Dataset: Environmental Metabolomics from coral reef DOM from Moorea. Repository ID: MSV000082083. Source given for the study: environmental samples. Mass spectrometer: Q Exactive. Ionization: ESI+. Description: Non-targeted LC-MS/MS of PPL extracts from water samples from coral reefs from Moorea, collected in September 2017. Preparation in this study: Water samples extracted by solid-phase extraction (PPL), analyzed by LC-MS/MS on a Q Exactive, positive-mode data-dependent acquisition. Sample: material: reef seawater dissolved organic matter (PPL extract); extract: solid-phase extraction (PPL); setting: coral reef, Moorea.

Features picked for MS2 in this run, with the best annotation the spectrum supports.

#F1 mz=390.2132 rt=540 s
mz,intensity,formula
83.0495,7,C5H7O+
85.0287,3,
95.0857,3,
101.0599,16,C5H9O2+
111.0443,53,C6H7O2+
123.0807,2,
129.0548,20,C6H9O3+
141.0913,3,
147.0654,5,C6H11O4+
169.0863,19,C9H13O3+
187.0969,100,C9H15O4+
227.1282,12,C12H19O4+ (loss of C6H13NO4)
245.1387,8,C12H21O5+ (loss of C6H11NO3)
373.1866,96,C18H29O8+ (loss of NH3)
ID: Composition C18H32NO8+; not identified further. Likely class: Carboxylic acids and derivatives.

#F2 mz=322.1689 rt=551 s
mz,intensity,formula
81.0701,2,
85.0650,3,
93.0701,11,C7H9+
95.0493,3,
95.0857,53,C7H11+
109.0651,2,
109.1014,71,C8H13+
119.0858,13,C9H11+
127.0755,3,
137.0963,100,C9H13O+ (loss of C5H15NO4S)
147.0113,5,C5H7O3S+ (loss of C9H21NO2)
155.1068,3,
169.1226,66,C10H17O2+ (loss of C4H11NO3S)
255.1053,8,C13H19O3S+ (loss of CH9NO2)
273.1157,2,
ID: Composition C14H28NO5S+; not identified further.

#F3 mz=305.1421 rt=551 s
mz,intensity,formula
81.0702,3,
85.0651,4,C5H9O+
91.0544,2,
93.0701,14,C7H9+
95.0493,4,
95.0857,67,C7H11+
107.0858,2,
109.0651,3,
109.1014,84,C8H13+ (loss of C6H12O5S)
119.0858,15,C9H11+ (loss of C5H14O5S)
127.0756,3,
137.0964,100,C9H13O+ (loss of C5H12O4S)
147.0114,5,C5H7O3S+ (loss of C9H18O2)
155.1069,2,
169.1227,40,C10H17O2+ (loss of C4H8O3S)
213.0946,2,
255.1052,7,C13H19O3S+ (loss of CH6O2)
305.1398,2,precursor
ID: Composition C14H25O5S+; not identified further. This ion alone may not settle the call.

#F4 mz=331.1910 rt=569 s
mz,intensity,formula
93.0701,13,C7H9+
105.0701,12,C8H9+
107.0858,16,C8H11+
119.0858,14,C9H11+
121.1014,39,C9H13+
145.1015,10,C11H13+ (loss of C9H14O4)
149.0966,13,C10H13O+ (loss of C10H14O3)
151.0758,13,C9H11O2+ (loss of C11H16O2)
161.0964,14,C11H13O+ (loss of C9H14O3)
167.1071,12,C10H15O2+ (loss of C10H12O2)
215.1434,11,C15H19O+ (loss of C5H8O3)
219.1019,17,C13H15O3+ (loss of C7H12O)
233.1174,21,C14H17O3+ (loss of C6H10O)
271.1696,12,C18H23O2+ (loss of C2H4O2)
295.1697,12,C20H23O2+ (loss of 2 H2O)
299.2007,13,
313.1801,100,C20H25O3+ (loss of H2O)
331.1905,47,precursor
ID: Composition C20H27O4+; not identified further.

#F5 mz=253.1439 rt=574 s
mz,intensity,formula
95.0493,6,C6H7O+ (loss of C8H14O3)
137.0600,29,C8H9O2+ (loss of C6H12O2)
165.0550,6,C9H9O3+ (loss of C5H12O)
179.1070,100,C11H15O2+ (loss of C3H6O2)
193.1229,3,
221.1179,15,C13H17O3+ (loss of CH4O)
253.1432,8,precursor
ID: Ion C14H21O4+, likely [M+H]+ of C14H20O4; structure open.

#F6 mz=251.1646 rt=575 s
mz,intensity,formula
105.0700,2,
119.0857,3,
131.0858,9,C10H11+ (loss of C5H12O3)
133.1014,2,
145.1015,11,C11H13+ (loss of C4H10O3)
147.1171,2,
173.1329,48,C13H17+ (loss of C2H6O3)
191.1434,12,C13H19O+ (loss of C2H4O2)
219.1385,100,C14H19O2+ (loss of CH4O)
251.1645,5,precursor
ID: Ion C15H23O3+, likely [M+H]+ of C15H22O3; structure open.
Chance of each structure for C15H22O3 [M+H]+: 6% C=C1C2CCC(C)(C)C1CCC(=O)C2C(=O)OC; 4% 3-(2-adamantyl)-2-(methoxymethyl)prop-2-enoic acid, COCC(=CC1C2CC3CC(C2)CC1C3)C(=O)O; 90% not listed

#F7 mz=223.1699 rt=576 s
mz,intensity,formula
79.0546,7,C6H7+ (loss of C8H16O2)
81.0702,12,C6H9+ (loss of C8H14O2)
93.0701,24,C7H9+ (loss of C7H14O2)
95.0857,15,C7H11+ (loss of C7H12O2)
107.0858,32,C8H11+ (loss of C6H12O2)
109.1015,13,C8H13+ (loss of C6H10O2)
121.1014,11,C9H13+ (loss of C5H10O2)
131.0858,15,
135.0807,9,C9H11O+ (loss of C5H12O)
147.1172,7,C11H15+ (loss of C3H8O2)
149.0237,12,
149.0967,8,C10H13O+ (loss of C4H10O)
149.1329,100,C11H17+ (loss of C3H6O2)
163.1121,6,C11H15O+ (loss of C3H8O)
163.1486,16,C12H19+ (loss of C2H4O2)
173.1329,42,C13H17+ (loss of CH6O2)
191.1435,42,C13H19O+ (loss of CH4O)
223.1704,14,precursor
ID: Composition C14H23O2+; not identified further.

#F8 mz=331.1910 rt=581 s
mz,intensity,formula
81.0702,21,C6H9+
93.0701,23,C7H9+
95.0858,19,C7H11+
105.0701,21,C8H9+
107.0858,26,C8H11+
111.0443,26,C6H7O2+
119.0859,27,C9H11+
121.1014,45,C9H13+
133.1015,18,C10H13+ (loss of C10H14O4)
145.1015,23,C11H13+ (loss of C9H14O4)
149.0963,18,C10H13O+ (loss of C10H14O3)
159.1172,16,C12H15+ (loss of C8H12O4)
161.0964,17,C11H13O+ (loss of C9H14O3)
171.1172,20,C13H15+ (loss of C7H12O4)
215.1435,16,C15H19O+ (loss of C5H8O3)
233.1176,21,C14H17O3+ (loss of C6H10O)
313.1803,100,C20H25O3+ (loss of H2O)
331.1895,57,precursor
ID: Composition C20H27O4+; not identified further.
